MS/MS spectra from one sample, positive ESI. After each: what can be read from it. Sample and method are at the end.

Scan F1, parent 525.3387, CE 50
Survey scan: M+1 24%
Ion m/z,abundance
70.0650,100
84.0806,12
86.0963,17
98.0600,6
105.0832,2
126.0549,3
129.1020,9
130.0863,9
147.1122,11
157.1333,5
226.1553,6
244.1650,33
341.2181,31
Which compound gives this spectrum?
Ion C25H45N6O6+, likely [M+H]+ of C25H44N6O6; structure open. Likely class: Polypeptides. RT 10.5 min.
Assigned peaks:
- 341.2181: C16H29N4O4+
- 244.1650: C11H22N3O3+
- 226.1553: C11H20N3O2+
- 157.1333: C8H17N2O+
- 147.1122: C6H15N2O2+
- 130.0863: C6H12NO2+
- 129.1020: C6H13N2O+
- 98.0600: C5H8NO+
- 86.0963: C5H12N+
- 84.0806: C5H10N+
- 70.0650: C4H8N+
Candidates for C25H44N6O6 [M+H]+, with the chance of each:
- CCC(C)C(NC(=O)C(C)N)C(=O)N1CCCC1C(=O)N1CCCC1C(=O)NC(CCCCN)C(=O)O (in silico), p=15%
- CC(C)CC(NC(=O)C(C)N)C(=O)N1CCCC1C(=O)N1CCCC1C(=O)NC(CCCCN)C(=O)O (in silico), p=9%
- not listed, p=76%

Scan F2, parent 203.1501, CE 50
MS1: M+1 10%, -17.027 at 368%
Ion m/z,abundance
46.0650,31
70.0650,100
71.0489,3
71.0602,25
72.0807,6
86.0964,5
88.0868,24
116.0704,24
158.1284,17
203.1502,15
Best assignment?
Ion C8H19N4O2+, likely [M+H]+ of C8H18N4O2; structure open. Likely class: Carboxylic acids and derivatives. RT 10.7 min.
Assigned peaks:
- 203.1502: C8H19N4O2+ (precursor)
- 158.1284: C7H16N3O+ (loss of CH3NO)
- 116.0704: C5H10NO2+ (loss of C3H9N3)
- 88.0868: C3H10N3+
- 86.0964: C5H12N+
- 72.0807: C4H10N+
- 71.0602: C3H7N2+
- 70.0650: C4H8N+
- 46.0650: C2H8N+

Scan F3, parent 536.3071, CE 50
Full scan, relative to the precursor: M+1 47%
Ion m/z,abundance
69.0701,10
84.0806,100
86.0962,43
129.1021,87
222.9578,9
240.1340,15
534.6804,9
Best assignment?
Ion C26H42N5O7+, likely [M+H]+ of C26H41N5O7; structure open. RT 10.4 min.
Assigned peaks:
- 240.1340: C11H18N3O3+
- 129.1021: C6H13N2O+
- 86.0962: C5H12N+
- 84.0806: C5H10N+
- 69.0701: C5H9+
Candidates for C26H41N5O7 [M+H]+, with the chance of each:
- CCC(C)C(N)C(=O)NC(CCC(=O)O)C(=O)NC(CCCCN)C(=O)NC(Cc1ccccc1)C(=O)O (in silico), p=20%
- not listed, p=80%

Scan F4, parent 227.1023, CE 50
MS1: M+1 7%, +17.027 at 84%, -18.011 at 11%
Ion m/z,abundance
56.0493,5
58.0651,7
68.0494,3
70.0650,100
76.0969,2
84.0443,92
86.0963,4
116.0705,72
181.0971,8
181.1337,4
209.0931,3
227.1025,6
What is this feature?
[M+H]+, C10H14N2O4, O=C1CCC(C(=O)N2CCCC2C(=O)O)N1, PyroGlu-Pro [level 2]. Compound class: Organic acids and derivatives > Carboxylic acids and derivatives. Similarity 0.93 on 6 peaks. RT 10.5 min.
Assigned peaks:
- 227.1025: C10H15N2O4+ (precursor)
- 181.0971: C9H13N2O2+ (loss of CH2O2)
- 116.0705: C5H10NO2+
- 84.0443: C4H6NO+ from *C1CCC(=O)N1
- 70.0650: C4H8N+ pyrrolinium (proline/pyrrolidine immonium)
- 56.0493: C3H6N+

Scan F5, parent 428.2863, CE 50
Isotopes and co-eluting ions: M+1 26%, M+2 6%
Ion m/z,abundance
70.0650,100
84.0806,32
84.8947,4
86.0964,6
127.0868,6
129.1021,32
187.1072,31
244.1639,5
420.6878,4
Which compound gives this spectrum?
Ion C20H38N5O5+, likely [M+H]+ of C20H37N5O5; structure open. Likely class: Polypeptides. RT 10.5 min.
Assigned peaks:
- 187.1072: C8H15N2O3+
- 129.1021: C6H13N2O+
- 127.0868: C6H11N2O+
- 86.0964: C5H12N+
- 84.0806: C5H10N+
- 70.0650: C4H8N+

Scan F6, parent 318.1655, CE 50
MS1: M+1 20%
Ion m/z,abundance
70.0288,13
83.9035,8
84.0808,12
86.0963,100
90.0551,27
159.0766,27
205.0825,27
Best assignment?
Ion C13H24N3O6+, likely [M+H]+ of C13H23N3O6; structure open. Likely class: Carboxylic acids and derivatives. RT 10.4 min.
Assigned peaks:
- 205.0825: C7H13N2O5+
- 159.0766: C6H11N2O3+
- 90.0551: C3H8NO2+
- 86.0963: C5H12N+
- 84.0808: C5H10N+
- 70.0288: C3H4NO+
Candidates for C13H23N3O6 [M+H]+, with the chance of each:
- Leu-Asp-Ala, CC(C)CC(N)C(=O)NC(CC(=O)O)C(=O)NC(C)C(=O)O, p=13%
- Ile-Asp-Ala, CCC(C)C(N)C(=O)NC(CC(=O)O)C(=O)NC(C)C(=O)O, p=8%
- not listed, p=79%

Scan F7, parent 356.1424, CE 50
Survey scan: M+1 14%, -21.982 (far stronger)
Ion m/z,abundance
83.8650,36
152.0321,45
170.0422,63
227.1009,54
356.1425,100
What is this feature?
The ion is C13H23N3NaO7+. Likely class: Carboxylic acids and derivatives. RT 10.3 min.
Assigned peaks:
- 356.1425: C13H23N3NaO7+ (precursor)
- 227.1009: C8H16N2NaO4+
- 170.0422: C5H9NNaO4+
- 152.0321: C5H7NNaO3+

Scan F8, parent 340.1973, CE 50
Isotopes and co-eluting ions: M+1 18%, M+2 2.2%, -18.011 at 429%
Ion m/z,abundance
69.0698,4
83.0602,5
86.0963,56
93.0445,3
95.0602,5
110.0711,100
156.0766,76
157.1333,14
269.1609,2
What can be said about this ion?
Ion C15H26N5O4+, likely [M+H]+ of C15H25N5O4; structure open. Likely class: Polypeptides. RT 10.4 min.
Assigned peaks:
- 157.1333: C8H17N2O+
- 156.0766: C6H10N3O2+
- 110.0711: C5H8N3+
- 95.0602: C5H7N2+
- 86.0963: C5H12N+
- 83.0602: C4H7N2+
Candidates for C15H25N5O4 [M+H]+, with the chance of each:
- CCC(C)C(NC(=O)C(C)N)C(=O)NC(Cc1cnc[nH]1)C(=O)O, p=46%
- CC(C)CC(NC(=O)C(C)N)C(=O)NC(Cc1cnc[nH]1)C(=O)O, p=5%
- not listed, p=49%

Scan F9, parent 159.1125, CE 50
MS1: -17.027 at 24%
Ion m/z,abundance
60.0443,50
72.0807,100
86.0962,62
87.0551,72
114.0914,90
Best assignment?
Ion C7H15N2O2+, likely [M+H]+ of C7H14N2O2; structure open. Likely class: Carboxylic acids and derivatives. RT 10.4 min.
Assigned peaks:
- 114.0914: C6H12NO+ (loss of CH3NO)
- 87.0551: C3H7N2O+ (loss of C4H8O)
- 86.0962: C5H12N+ (loss of C2H3NO2)
- 72.0807: C4H10N+ (loss of C3H5NO2)
- 60.0443: C2H6NO+ (loss of C5H9NO)
Candidates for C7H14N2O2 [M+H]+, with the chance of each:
- N-(4-formamidobutyl)acetamide, CC(=O)NCCCCNC=O (in silico), p=7%
- 2-acetamidopentanamide, CCCC(NC(C)=O)C(N)=O, p=5%
- not listed, p=88%

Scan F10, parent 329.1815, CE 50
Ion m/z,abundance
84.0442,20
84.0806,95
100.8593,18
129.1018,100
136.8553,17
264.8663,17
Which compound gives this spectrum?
The ion is C14H25N4O5+. RT 10.3 min.
Assigned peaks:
- 129.1018: C6H13N2O+
- 84.0806: C5H10N+
- 84.0442: C4H6NO+
Candidates, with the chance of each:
- glutamylalanyllysine, CC(NC(=O)C(N)CCC(=O)O)C(=O)NC(CCCCN)C(=O)O as [M+H-H2O]+, p=22%
- PyroGlu-Ala-Lys, CC(NC(=O)C1CCC(=O)N1)C(=O)NC(CCCCN)C(=O)O as [M+H]+, p=10%
- not listed, p=68%

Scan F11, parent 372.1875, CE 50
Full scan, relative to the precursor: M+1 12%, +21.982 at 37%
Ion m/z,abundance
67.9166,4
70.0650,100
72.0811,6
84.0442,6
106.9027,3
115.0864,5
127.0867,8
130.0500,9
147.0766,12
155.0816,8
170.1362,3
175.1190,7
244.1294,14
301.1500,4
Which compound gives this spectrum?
Ion C15H26N5O6+, likely [M+H]+ of C15H25N5O6; structure open. Likely class: Polypeptides. RT 10.4 min.
Assigned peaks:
- 244.1294: C10H18N3O4+
- 175.1190: C6H15N4O2+
- 155.0816: C7H11N2O2+
- 147.0766: C5H11N2O3+
- 130.0500: C5H8NO3+
- 127.0867: C6H11N2O+
- 115.0864: C5H11N2O+
- 84.0442: C4H6NO+
- 72.0811: C4H10N+
- 70.0650: C4H8N+
Candidates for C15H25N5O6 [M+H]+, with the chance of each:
- CC(N)C(=O)NCC(=O)N1CCCC1C(=O)NC(CCC(N)=O)C(=O)O (in silico), p=20%
- not listed, p=80%

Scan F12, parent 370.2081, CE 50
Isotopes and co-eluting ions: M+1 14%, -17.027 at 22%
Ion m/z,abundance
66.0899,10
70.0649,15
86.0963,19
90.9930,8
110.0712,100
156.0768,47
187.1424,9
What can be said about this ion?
Ion C16H28N5O5+, likely [M+H]+ of C16H27N5O5; structure open. Likely class: Polypeptides. RT 10.5 min.
Assigned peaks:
- 156.0768: C6H10N3O2+
- 110.0712: C5H8N3+
- 86.0963: C5H12N+
- 70.0649: C4H8N+

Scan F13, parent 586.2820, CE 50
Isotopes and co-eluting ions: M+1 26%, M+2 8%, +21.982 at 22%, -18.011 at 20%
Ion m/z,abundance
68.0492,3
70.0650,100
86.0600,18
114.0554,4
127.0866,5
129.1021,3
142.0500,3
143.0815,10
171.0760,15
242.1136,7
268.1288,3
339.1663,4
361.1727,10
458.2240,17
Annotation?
Ion C24H40N7O10+, likely [M+H]+ of C24H39N7O10; structure open. Likely class: Polypeptides. RT 10.4 min.
Assigned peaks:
- 458.2240: C19H32N5O8+
- 242.1136: C10H16N3O4+
- 171.0760: C7H11N2O3+
- 143.0815: C6H11N2O2+
- 127.0866: C6H11N2O+
- 114.0554: C5H8NO2+
- 86.0600: C4H8NO+
- 70.0650: C4H8N+

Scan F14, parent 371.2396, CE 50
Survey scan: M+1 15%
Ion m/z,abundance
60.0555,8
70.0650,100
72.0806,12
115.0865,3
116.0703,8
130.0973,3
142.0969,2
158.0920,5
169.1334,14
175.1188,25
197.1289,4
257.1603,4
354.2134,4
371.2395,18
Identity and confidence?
The ion is C16H31N6O4+. Likely class: Polypeptides. RT 10.8 min.
Assigned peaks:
- 371.2395: C16H31N6O4+ (precursor)
- 197.1289: C10H17N2O2+
- 175.1188: C6H15N4O2+
- 169.1334: C9H17N2O+
- 158.0920: C6H12N3O2+
- 116.0703: C5H10NO2+
- 72.0806: C4H10N+
- 70.0650: C4H8N+

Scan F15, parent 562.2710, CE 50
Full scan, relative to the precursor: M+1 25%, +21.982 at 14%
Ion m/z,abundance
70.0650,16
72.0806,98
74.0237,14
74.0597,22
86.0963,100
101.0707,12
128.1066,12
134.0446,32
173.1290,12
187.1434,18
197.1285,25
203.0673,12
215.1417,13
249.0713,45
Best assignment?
The ion is C23H40N5O11+. RT 10.6 min.
Assigned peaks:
- 249.0713: C8H13N2O7+
- 215.1417: C13H17N3+•
- 197.1285: C10H17N2O2+
- 187.1434: C9H19N2O2+
- 173.1290: C8H17N2O2+
- 134.0446: C4H8NO4+
- 128.1066: C7H14NO+
- 101.0707: C4H9N2O+
- 86.0963: C5H12N+
- 74.0597: C3H8NO+
- 74.0237: C2H4NO2+
- 72.0806: C4H10N+
- 70.0650: C4H8N+

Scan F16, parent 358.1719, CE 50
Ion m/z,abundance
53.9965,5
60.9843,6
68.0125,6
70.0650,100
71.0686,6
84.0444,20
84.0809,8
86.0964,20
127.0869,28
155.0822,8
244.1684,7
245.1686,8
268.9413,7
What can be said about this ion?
Ion C14H24N5O6+, likely [M+H]+ of C14H23N5O6; structure open. Likely class: Polypeptides. RT 10.6 min.
Assigned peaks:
- 155.0822: C7H11N2O2+
- 127.0869: C6H11N2O+
- 86.0964: C5H12N+
- 84.0809: C5H10N+
- 84.0444: C4H6NO+
- 70.0650: C4H8N+
- 68.0125: C3H2NO+
- 53.9965: C2NO+

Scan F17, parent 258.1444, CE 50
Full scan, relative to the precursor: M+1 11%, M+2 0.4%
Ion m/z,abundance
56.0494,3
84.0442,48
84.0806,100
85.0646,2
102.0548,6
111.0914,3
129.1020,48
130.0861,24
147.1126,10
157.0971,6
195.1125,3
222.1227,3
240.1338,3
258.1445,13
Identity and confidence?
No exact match. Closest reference: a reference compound, NC(CCCCNC(=O)CCC(N)C(=O)O)C(=O)O ([M+H]+ 276.1554), shifted by -18.0106 (-H2O). 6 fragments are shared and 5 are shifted. Ion formula C11H20N3O4+. Most simply water lost: an anhydro form, or an in-source dehydration ion of the same compound, position undetermined. The scaffold is a hypothesis. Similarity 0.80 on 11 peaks. RT 10.4 min.
Assigned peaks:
- 258.1445: C11H20N3O4+ (precursor)
- 240.1338: C11H18N3O3+ (loss of H2O)
- 195.1125: C10H15N2O2+ (loss of CH5NO2)
- 147.1126: C6H15N2O2+
- 130.0861: C6H12NO2+
- 129.1020: C6H13N2O+
- 111.0914: C6H11N2+
- 102.0548: C4H8NO2+
- 84.0806: C5H10N+
- 84.0442: C4H6NO+
- 56.0494: C3H6N+

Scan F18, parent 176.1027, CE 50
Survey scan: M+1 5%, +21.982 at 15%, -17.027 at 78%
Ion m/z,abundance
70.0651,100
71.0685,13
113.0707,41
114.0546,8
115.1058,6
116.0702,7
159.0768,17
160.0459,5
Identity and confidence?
[M+H]+ of Citrulline (C6H13N3O3); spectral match. NC(=O)NCCCC(N)C(=O)O. Compound class: Organic acids and derivatives / Carboxylic acids and derivatives. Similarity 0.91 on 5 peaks. RT 10.8 min.
Assigned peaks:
- 159.0768: C6H11N2O3+ (loss of NH3)
- 116.0702: C5H10NO2+ from *CCCC(N)C(=O)O
- 114.0546: C5H8NO2+ (loss of CH6N2O)
- 113.0707: C5H9N2O+ (loss of CH5NO2)
- 70.0651: C4H8N+

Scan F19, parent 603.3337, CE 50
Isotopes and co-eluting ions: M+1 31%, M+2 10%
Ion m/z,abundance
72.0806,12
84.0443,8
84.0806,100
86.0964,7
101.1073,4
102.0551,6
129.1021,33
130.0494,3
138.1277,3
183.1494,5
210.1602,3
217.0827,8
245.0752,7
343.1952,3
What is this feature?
Ion C26H47N6O10+, likely [M+H]+ of C26H46N6O10; structure open. RT 10.8 min.
Assigned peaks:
- 183.1494: C10H19N2O+
- 129.1021: C6H13N2O+
- 102.0551: C4H8NO2+
- 86.0964: C5H12N+
- 84.0806: C5H10N+
- 84.0443: C4H6NO+
- 72.0806: C4H10N+

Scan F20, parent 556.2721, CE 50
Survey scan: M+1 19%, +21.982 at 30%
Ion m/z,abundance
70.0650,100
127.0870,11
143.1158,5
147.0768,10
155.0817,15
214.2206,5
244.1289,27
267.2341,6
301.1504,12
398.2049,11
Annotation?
Ion C23H38N7O9+, likely [M+H]+ of C23H37N7O9; structure open. Likely class: Polypeptides. RT 10.5 min.
Assigned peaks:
- 301.1504: C12H21N4O5+
- 244.1289: C10H18N3O4+
- 155.0817: C7H11N2O2+
- 147.0768: C5H11N2O3+
- 127.0870: C6H11N2O+
- 70.0650: C4H8N+
Candidates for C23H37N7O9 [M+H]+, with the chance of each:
- CC(O)C(NC(=O)CN)C(=O)N1CCCC1C(=O)NCC(=O)N1CCCC1C(=O)NC(CCC(N)=O)C(=O)O, p=11%
- not listed, p=89%

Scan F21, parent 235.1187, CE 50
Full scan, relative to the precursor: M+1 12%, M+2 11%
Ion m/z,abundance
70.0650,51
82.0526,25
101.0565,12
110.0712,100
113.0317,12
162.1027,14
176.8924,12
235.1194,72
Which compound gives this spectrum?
The ion is C11H15N4O2+. Likely class: Carboxylic acids and derivatives. RT 10.5 min.
Assigned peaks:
- 235.1194: C11H15N4O2+ (precursor)
- 162.1027: C9H12N3+ (loss of C2H3NO2)
- 110.0712: C5H8N3+
- 70.0650: C4H8N+

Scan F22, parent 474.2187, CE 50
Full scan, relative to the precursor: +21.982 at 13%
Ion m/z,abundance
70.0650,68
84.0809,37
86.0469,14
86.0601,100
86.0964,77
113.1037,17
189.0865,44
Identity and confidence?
The ion is C19H32N5O9+. RT 10.4 min.
Assigned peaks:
- 189.0865: C7H13N2O4+
- 86.0964: C5H12N+
- 86.0601: C4H8NO+
- 84.0809: C5H10N+
- 70.0650: C4H8N+

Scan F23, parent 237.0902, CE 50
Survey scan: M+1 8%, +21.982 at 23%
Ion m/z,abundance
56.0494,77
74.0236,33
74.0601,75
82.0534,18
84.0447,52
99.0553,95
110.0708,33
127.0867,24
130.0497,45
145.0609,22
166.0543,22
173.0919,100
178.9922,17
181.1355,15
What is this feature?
Ion C8H17N2O4S+, likely [M+H]+ of C8H16N2O4S; structure open. Likely class: Carboxylic acids and derivatives. RT 10.6 min.
Assigned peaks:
- 173.0919: C7H13N2O3+ (loss of CH4OS)
- 145.0609: C5H9N2O3+ (loss of C3H8OS)
- 130.0497: C5H8NO3+
- 127.0867: C6H11N2O+
- 99.0553: C4H7N2O+
- 84.0447: C4H6NO+
- 74.0601: C3H8NO+
- 74.0236: C2H4NO2+
- 56.0494: C3H6N+
Candidates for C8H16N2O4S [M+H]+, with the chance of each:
- 2-(2-aminopropanoylamino)-4-methylsulfinylbutanoic acid, CC(N)C(=O)NC(CCS(C)=O)C(=O)O, p=17%
- CC(NC(=O)C(N)CCS(C)=O)C(=O)O (in silico), p=5%
- not listed, p=78%

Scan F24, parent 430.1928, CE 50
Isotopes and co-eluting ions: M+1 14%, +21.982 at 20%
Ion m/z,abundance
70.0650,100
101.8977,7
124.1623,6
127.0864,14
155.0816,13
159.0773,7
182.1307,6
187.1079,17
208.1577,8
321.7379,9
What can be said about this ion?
Ion C17H28N5O8+, likely [M+H]+ of C17H27N5O8; structure open. Likely class: Polypeptides. RT 10.5 min.
Assigned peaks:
- 187.1079: C8H15N2O3+
- 155.0816: C7H11N2O2+
- 127.0864: C6H11N2O+
- 70.0650: C4H8N+

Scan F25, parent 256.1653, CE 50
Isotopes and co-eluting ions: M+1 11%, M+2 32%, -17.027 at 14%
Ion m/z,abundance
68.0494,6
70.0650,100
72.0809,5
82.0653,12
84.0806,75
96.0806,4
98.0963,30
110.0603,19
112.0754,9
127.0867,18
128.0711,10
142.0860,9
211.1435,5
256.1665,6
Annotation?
Tentative composition C12H22N3O3+. RT 10.4 min.
Assigned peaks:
- 256.1665: C12H22N3O3+ (precursor)
- 211.1435: C11H19N2O2+ (loss of CH3NO)
- 142.0860: C7H12NO2+
- 128.0711: C6H10NO2+
- 127.0867: C6H11N2O+
- 112.0754: C6H10NO+
- 110.0603: C6H8NO+
- 98.0963: C6H12N+
- 96.0806: C6H10N+
- 84.0806: C5H10N+
- 82.0653: C5H8N+
- 72.0809: C4H10N+
- 70.0650: C4H8N+
- 68.0494: C4H6N+

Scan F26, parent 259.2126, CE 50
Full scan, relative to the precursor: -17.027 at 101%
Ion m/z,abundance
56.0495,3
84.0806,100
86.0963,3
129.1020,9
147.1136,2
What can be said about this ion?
Ion C12H27N4O2+, likely [M+H]+ of C12H26N4O2; structure open. Likely class: Carboxylic acids and derivatives. RT 10.8 min.
Assigned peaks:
- 129.1020: C6H13N2O+
- 84.0806: C5H10N+
Candidates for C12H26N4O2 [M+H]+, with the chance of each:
- CC(C)CC(NC(=O)C(N)CCCCN)C(N)=O (in silico), p=12%
- not listed, p=88%

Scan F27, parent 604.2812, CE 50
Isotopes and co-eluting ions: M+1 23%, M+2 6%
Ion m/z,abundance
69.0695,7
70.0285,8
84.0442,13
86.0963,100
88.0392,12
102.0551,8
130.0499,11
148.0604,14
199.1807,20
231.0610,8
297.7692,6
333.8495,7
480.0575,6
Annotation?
Ion C25H42N5O12+, likely [M+H]+ of C25H41N5O12; structure open. Likely class: Polypeptides. RT 10.4 min.
Assigned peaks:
- 231.0610: C8H11N2O6+
- 199.1807: C11H23N2O+
- 148.0604: C5H10NO4+
- 130.0499: C5H8NO3+
- 102.0551: C4H8NO2+
- 88.0392: C3H6NO2+
- 86.0963: C5H12N+
- 84.0442: C4H6NO+
- 70.0285: C3H4NO+
- 69.0695: C5H9+

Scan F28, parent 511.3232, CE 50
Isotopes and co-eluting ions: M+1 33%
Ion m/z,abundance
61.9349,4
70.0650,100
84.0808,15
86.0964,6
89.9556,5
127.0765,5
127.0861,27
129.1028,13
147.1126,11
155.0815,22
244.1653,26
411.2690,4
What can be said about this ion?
Ion C24H43N6O6+, likely [M+H]+ of C24H42N6O6; structure open. Likely class: Polypeptides. RT 10.6 min.
Assigned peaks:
- 244.1653: C11H22N3O3+
- 155.0815: C7H11N2O2+
- 147.1126: C6H15N2O2+
- 129.1028: C6H13N2O+
- 127.0861: C6H11N2O+
- 86.0964: C5H12N+
- 84.0808: C5H10N+
- 70.0650: C4H8N+
Candidates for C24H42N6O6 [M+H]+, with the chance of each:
- CC(C)CC(NC(=O)C1CCCN1C(=O)CN)C(=O)N1CCCC1C(=O)NC(CCCCN)C(=O)O (in silico), p=13%
- CCC(C)C(NC(=O)C1CCCN1C(=O)CN)C(=O)N1CCCC1C(=O)NC(CCCCN)C(=O)O (in silico), p=5%
- not listed, p=82%

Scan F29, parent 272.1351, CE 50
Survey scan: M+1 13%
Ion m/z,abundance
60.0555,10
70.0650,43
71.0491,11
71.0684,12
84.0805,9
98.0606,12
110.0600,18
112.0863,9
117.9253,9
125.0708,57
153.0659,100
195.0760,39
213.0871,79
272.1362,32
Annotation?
Ion C10H18N5O4+, likely [M+H]+ of C10H17N5O4; structure open. Likely class: Carboxylic acids and derivatives. RT 10.7 min.
Assigned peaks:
- 272.1362: C10H18N5O4+ (precursor)
- 213.0871: C9H13N2O4+ (loss of CH5N3)
- 195.0760: C9H11N2O3+ (loss of CH7N3O)
- 153.0659: C7H9N2O2+
- 125.0708: C6H9N2O+
- 112.0863: C5H10N3+
- 110.0600: C6H8NO+
- 98.0606: C5H8NO+
- 84.0805: C5H10N+
- 71.0491: C4H7O+
- 70.0650: C4H8N+
Candidates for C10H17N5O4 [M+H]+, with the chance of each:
- cyclo(L-arginyl-aspartyl), N=C(N)NCCCC1NC(=O)C(CC(=O)O)NC1=O, p=39%
- not listed, p=61%

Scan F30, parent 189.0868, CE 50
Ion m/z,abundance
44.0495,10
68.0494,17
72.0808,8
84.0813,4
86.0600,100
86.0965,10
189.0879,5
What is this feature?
Ion C7H13N2O4+, likely [M+H]+ of C7H12N2O4; structure open. Likely class: Carboxylic acids and derivatives. RT 10.7 min.
Assigned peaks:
- 189.0879: C7H13N2O4+ (precursor)
- 86.0965: C5H12N+
- 86.0600: C4H8NO+
- 84.0813: C5H10N+
- 72.0808: C4H10N+
- 68.0494: C4H6N+
- 44.0495: C2H6N+
Candidates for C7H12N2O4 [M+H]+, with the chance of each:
- O=C(O)CNC(=O)C1CC(O)CN1, p=42%
- not listed, p=58%

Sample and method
Organism or sample type: Escherichia coli
Acquired on: Thermo Orbitrap Exploris 240
This injection: strain: clinical isolate; time: 2 h; material: culture supernatant; treatment: untreated growth control; sample source: E coli bacteria medium supernatant; timepoint: 2h
Data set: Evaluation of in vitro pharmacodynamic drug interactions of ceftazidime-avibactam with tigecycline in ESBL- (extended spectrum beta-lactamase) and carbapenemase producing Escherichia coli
